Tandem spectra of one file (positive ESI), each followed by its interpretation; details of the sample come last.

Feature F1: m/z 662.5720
	271.2426 , 0.03
	289.2501 , 0.07
	313.2743 , 0.06 "C19H37O3+"
	315.2662 , 0.04
	337.2762 , 0.09
	339.2880 , 0.28 "C21H39O3+"
	363.2903 , 0.12 "C23H39O3+"
	365.3042 , 0.06 "C23H41O3+"
	389.3074 , 0.05 "C25H41O3+"
	627.5316 , 1.00 "C41H71O4+ loss of H2O + NH3"
	644.5898 , 0.02
	645.5450 , 0.49 "C41H73O5+ loss of NH3"
	662.5674 , 0.64 "precursor"
ID: Lipid: DG 38:4 (C41H72O5, [M+NH4]+). Retention time: 7.9 min.

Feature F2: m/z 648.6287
	252.2675 , 0.04
	262.2515 , 0.04
	264.2680 , 0.46 "C18H34N+"
	282.2777 , 0.07 "C18H36NO+"
	600.6096 , 0.03
	612.6052 , 0.11 "C42H78NO+ loss of 2 H2O"
	630.6179 , 1.00 "C42H80NO2+ loss of H2O"
	648.6288 , 0.22 "precursor"
ID: Head-group and chain ions give ceramide: Cer 18:1;O2/24:1, C42H81NO3, [M+H]+. Retention time: 8.5 min.

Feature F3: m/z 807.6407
	184.0730 , 0.07
	624.5676 , 0.12
	666.5847 , 0.01
	720.5690 , 0.01
	748.5605 , 0.19 "C42H80NNaO6P+ loss of C3H9N"
	785.6268 , 0.01
	785.6566 , 0.01
	786.5655 , 0.01
	786.6048 , 0.04
	787.6102 , 0.01
	805.0370 , 0.01
	807.6325 , 1.00 "precursor"
ID: Lipid SM 40:2;O2 (C45H89N2O6P, [M+Na]+); chains and positions are not fixed. (p = 0.97). Retention time: 7.6 min.

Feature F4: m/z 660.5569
	173.1320 , 0.02
	199.1452 , 0.02
	203.1781 , 0.04 "C15H23+"
	269.2234 , 0.04
	271.2362 , 0.03
	287.2374 , 0.06 "C20H31O+"
	287.2586 , 0.02
	289.2451 , 0.07
	311.2496 , 0.03
	313.2728 , 0.10 "C19H37O3+"
	314.2733 , 0.03
	337.2753 , 0.29 "C21H37O3+"
	339.2892 , 0.50 "C21H39O3+"
	361.2738 , 0.12 "C23H37O3+"
	363.2888 , 0.15 "C23H39O3+"
	365.2886 , 0.04
	387.2950 , 0.06
	625.4889 , 0.12
	625.5181 , 0.71 "C41H69O4+ loss of H2O + NH3"
	642.5079 , 0.02
	643.5299 , 0.71 "C41H71O5+ loss of NH3"
	660.5558 , 1.00 "precursor"
ID: diacylglycerol; DG 38:5; C41H70O5; [M+NH4]+. Retention time: 7.5 min.

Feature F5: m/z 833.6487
	184.0735 , 0.02
	650.5833 , 0.13
	746.6009 , 0.01
	774.5762 , 0.20 "C44H82NNaO6P+ loss of C3H9N"
	775.6119 , 0.01
	833.6488 , 1.00 "precursor"
ID: Lipid SM 42:3;O2 (C47H91N2O6P, [M+Na]+); chains and positions are not fixed. (p = 0.96). Retention time: 7.6 min.

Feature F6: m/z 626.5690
	81.0726 , 0.02
	313.2786 , 0.03
	327.2893 , 0.33 "C20H39O3+"
	339.2680 , 0.02
	339.2910 , 0.17 "C21H39O3+"
	341.3181 , 0.03
	353.2957 , 0.02
	591.5369 , 1.00 "C38H71O4+ loss of H2O + NH3"
	609.5037 , 0.04
	609.5414 , 0.02
	626.5753 , 0.50 "precursor"
ID: Head-group and chain ions give diacylglycerol: DG 17:0_18:1, C38H72O5, [M+NH4]+. Chain lengths come from the fragments; sn-positions and double-bond positions are open. Retention time: 8.2 min.

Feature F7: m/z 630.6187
	252.2669 , 0.05 "C17H34N+"
	262.2624 , 0.02
	264.2673 , 0.44 "C18H34N+"
	282.2784 , 0.06 "C18H36NO+"
	282.2926 , 0.03
	612.6141 , 0.16
	630.6188 , 1.00 "precursor"
ID: Composition C42H80NO2+; not identified further. Likely class: Sphingolipids. (p = 1.00). Retention time: 8.5 min.

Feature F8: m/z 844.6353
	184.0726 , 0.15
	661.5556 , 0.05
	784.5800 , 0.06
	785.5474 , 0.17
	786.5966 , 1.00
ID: Unassigned. Retention time: 7.9 min.

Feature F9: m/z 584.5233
	285.2422 , 0.08 "C17H33O3+"
	311.2580 , 0.09 "C19H35O3+"
	313.2746 , 0.10 "C19H37O3+"
	339.2902 , 0.09 "C21H39O3+"
	549.4871 , 1.00 "C35H65O4+ loss of H2O + NH3"
	567.5009 , 0.03
	584.5255 , 0.13 "precursor"
ID: C35H70NO5+; most likely C35H66O5 as [M+NH4]+. No structure assigned. Likely class: Glycerolipids. (p = 1.00). Retention time: 7.5 min.

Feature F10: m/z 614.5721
	313.2738 , 0.16 "C19H37O3+"
	341.3052 , 0.18 "C21H41O3+"
	579.5343 , 1.00 "C37H71O4+ loss of H2O + NH3"
	614.5699 , 0.12 "precursor"
ID: Tentative composition C37H76NO5+. Retention time: 8.4 min.

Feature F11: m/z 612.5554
	313.2735 , 0.62 "C19H37O3+"
	339.2898 , 0.60 "C21H39O3+"
	577.5190 , 1.00 "C37H69O4+ loss of H2O + NH3"
	595.5290 , 0.09 "C37H71O5+ loss of NH3"
	612.5554 , 0.41 "precursor"
ID: DG 16:0_18:1, C37H70O5, [M+NH4]+; diacylglycerol by its class-specific fragments. Retention time: 7.9 min.

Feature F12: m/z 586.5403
	313.2739 , 0.33 "C19H37O3+"
	551.5020 , 1.00 "C35H67O4+ loss of H2O + NH3"
	569.5173 , 0.03
	586.5373 , 0.11 "precursor"
ID: [M+NH4]+ of DG 16:0_16:0, C35H68O5 (rule-based lipid annotation). Retention time: 7.9 min.

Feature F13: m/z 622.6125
	236.2373 , 0.17 "C16H30N+"
	250.2545 , 0.02
	252.2684 , 0.03
	254.2499 , 0.02
	264.2688 , 0.36 "C18H34N+"
	282.2773 , 0.06 "C18H36NO+"
	574.5925 , 0.03
	586.5909 , 0.10 "C40H76NO+ loss of 2 H2O"
	604.6024 , 1.00 "C40H78NO2+ loss of H2O"
	622.6119 , 0.20 "precursor"
ID: Fragments are those of a ceramide. Mass fits Cer 40:1;O2, C40H79NO3, as [M+H]+. Retention time: 8.5 min.

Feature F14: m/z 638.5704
	265.2542 , 0.02
	337.2753 , 0.04
	339.2909 , 0.37 "C21H39O3+"
	341.3055 , 0.05 "C21H41O3+"
	603.5364 , 1.00 "C39H71O4+ loss of H2O + NH3"
	621.5452 , 0.04 "C39H73O5+ loss of NH3"
	638.5723 , 0.26 "precursor"
ID: Head-group and chain ions give diacylglycerol: DG 18:1_18:1, C39H72O5, [M+NH4]+. Retention time: 8.2 min.

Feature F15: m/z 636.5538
	263.2356 , 0.03
	337.2738 , 0.53 "C21H37O3+"
	339.2895 , 0.58 "C21H39O3+"
	601.5183 , 1.00 "C39H69O4+ loss of H2O + NH3"
	619.5297 , 0.23 "C39H71O5+ loss of NH3"
	636.5546 , 0.56 "precursor"
ID: Fragments are those of a diacylglycerol. Mass fits DG 18:1_18:2, C39H70O5, as [M+NH4]+. Retention time: 7.7 min.

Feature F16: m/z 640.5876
	339.2885 , 0.16 "C21H39O3+"
	341.3042 , 0.18 "C21H41O3+"
	605.5489 , 1.00 "C39H73O4+ loss of H2O + NH3"
	623.5596 , 0.03
	640.5854 , 0.21 "precursor"
ID: C39H78NO5+; most likely C39H74O5 as [M+NH4]+. No structure assigned. Likely class: Glycerolipids. (p = 1.00). Retention time: 8.5 min.

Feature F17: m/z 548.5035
	107.0499 , 0.18 "C7H7O+"
	149.0600 , 0.55 "C9H9O2+"
	163.1124 , 0.07 "C11H15O+"
	167.0702 , 0.28 "C9H11O3+"
	205.1233 , 0.04 "C13H17O2+"
	219.1734 , 0.04
	419.3520 , 0.93 "C27H47O3+"
	475.4142 , 1.00 "C31H55O3+ loss of C4H11N"
	531.4752 , 0.17 "C35H63O3+ loss of NH3"
	548.5035 , 0.67 "precursor"
ID: Composition C35H66NO3+; not identified further. Likely class: Fatty Acyls. (p = 1.00). Retention time: 8.3 min.

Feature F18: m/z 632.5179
	123.1141 , 0.15
	145.1073 , 0.05
	201.1630 , 0.06 "C15H21+"
	243.2064 , 0.21
	267.2040 , 0.14
	285.2183 , 0.32 "C18H30NaO+"
	308.2985 , 0.12
	311.2546 , 0.34 "C17H36NaO3+"
	313.2514 , 0.20
	313.2774 , 1.00 "C22H35N+•"
	335.2462 , 0.27 "C20H33NO3+•"
	337.2726 , 0.27
	339.3032 , 0.04
	359.2539 , 0.04 "C21H36NaO3+"
	359.2686 , 0.12
	597.4633 , 0.16
	597.4888 , 0.90
	615.4942 , 0.86 "C37H68NaO5+ loss of NH3"
	615.5165 , 0.11
ID: Formula C37H71NO5 ([M+Na]+), rings plus double bonds: 3. No structure assigned. Retention time: 7.4 min.

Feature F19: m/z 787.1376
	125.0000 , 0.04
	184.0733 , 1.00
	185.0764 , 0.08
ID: No annotation. Retention time: 7.4 min.

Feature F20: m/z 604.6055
	67.0672 , 0.01
	123.1141 , 0.01
	236.2393 , 0.15
	250.2573 , 0.02
	252.2747 , 0.02
	254.2491 , 0.02 "C16H32NO+"
	264.2694 , 0.29 "C18H34N+"
	282.2755 , 0.03
	586.5691 , 0.07 "C40H74O2+•"
	586.5950 , 0.05 "C40H76NO+ loss of H2O"
	604.6006 , 1.00 "precursor"
ID: Composition C40H78NO2+; not identified further. Likely class: Sphingolipids. (p = 0.99). Retention time: 8.5 min.

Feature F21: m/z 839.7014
	125.0002 , 0.01
	184.0733 , 0.30 "C5H15NO4P+"
	185.0778 , 0.02
	656.6213 , 0.02
	780.5850 , 0.02
	780.6115 , 0.01
	839.6953 , 1.00 "precursor"
ID: SM 44:3;O2, C49H95N2O6P, [M+H]+; sphingomyelin by its class-specific fragments. Only the total of carbons and double bonds is known. Retention time: 8.2 min.

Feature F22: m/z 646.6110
	250.2507 , 0.03
	262.2513 , 0.28 "C18H32N+"
	264.2679 , 0.20 "C18H34N+"
	280.2633 , 0.05 "C18H34NO+"
	282.2768 , 0.03
	610.5914 , 0.09 "C42H76NO+ loss of 2 H2O"
	628.6035 , 1.00 "C42H78NO2+ loss of H2O"
	646.6117 , 0.31 "precursor"
ID: C42H80NO3+; most likely C42H79NO3 as [M+H]+. No structure assigned. Likely class: Sphingolipids. (p = 0.99). Retention time: 8.1 min.

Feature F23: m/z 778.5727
	184.0729 , 0.02 "C5H15NO4P+"
	294.3134 , 0.01
	307.3006 , 0.01 "C21H39O+"
	361.2740 , 0.05 "C23H37O3+"
	385.2715 , 0.01
	386.2776 , 0.02
	387.2887 , 0.28 "C25H39O3+"
	389.3063 , 0.02 "C25H41O3+"
	390.2776 , 0.01
	392.2921 , 0.10
	393.2901 , 0.01
	418.3107 , 0.03
	484.2826 , 0.01
	510.2948 , 0.02 "C27H45NO6P+"
	637.5538 , 0.20
	720.5886 , 0.03
	743.6230 , 0.01
	760.5579 , 0.01
	778.5714 , 1.00 "precursor"
ID: Composition C45H81NO7P+; not identified further. Likely class: Glycerophospholipids. (p = 1.00). Retention time: 7.4 min.

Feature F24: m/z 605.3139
	147.1165 , 0.01
	159.0802 , 0.01 "C11H11O+"
	193.0412 , 0.01
	205.0414 , 0.01
	213.1644 , 0.01 "C16H21+"
	215.1440 , 0.03 "C15H19O+"
	223.0522 , 0.07 "C11H12O3P+"
	225.0681 , 0.01
	241.0628 , 0.02
	243.1746 , 0.01 "C17H23O+"
	271.2061 , 0.08 "C19H27O+"
	279.1150 , 0.21
	297.1265 , 0.03
	305.0337 , 0.01
	335.1773 , 0.14 "C19H28O3P+"
	343.0869 , 0.02
	361.0974 , 0.01
	417.1582 , 0.01
	437.1290 , 0.01
	493.1916 , 0.03
	549.2532 , 0.03
	605.3149 , 1.00 "precursor"
ID: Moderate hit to Bis (2,4-di-tert-butylphenyl) pentaerythritol diphosphite, CC(C)(C)c1cc(C(C)(C)C)ccc1OP1OCC2(COP(Oc3ccc(C(C)(C)C)cc3C(C)(C)C)OC2)CO1; C33H50O6P2 as [M+H]+. The formula is firmer than the structure. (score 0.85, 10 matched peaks). Retention time: 7.4 min.

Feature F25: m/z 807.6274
	184.0718 , 0.04
	185.0757 , 0.01
	361.2773 , 0.01
	362.2782 , 0.01
	388.2976 , 0.01
	421.3255 , 0.01
	447.3418 , 0.01
	624.5046 , 0.01
	624.5655 , 0.06
	666.5766 , 0.01
	748.4751 , 0.01
	748.5603 , 0.13 "C42H80NNaO6P+ loss of C3H9N"
	763.5335 , 0.01
	805.0344 , 0.01
	807.6329 , 1.00 "precursor"
ID: Lipid SM 40:2;O2 (C45H89N2O6P, [M+Na]+); chains and positions are not fixed. (p = 0.96). Retention time: 7.9 min.

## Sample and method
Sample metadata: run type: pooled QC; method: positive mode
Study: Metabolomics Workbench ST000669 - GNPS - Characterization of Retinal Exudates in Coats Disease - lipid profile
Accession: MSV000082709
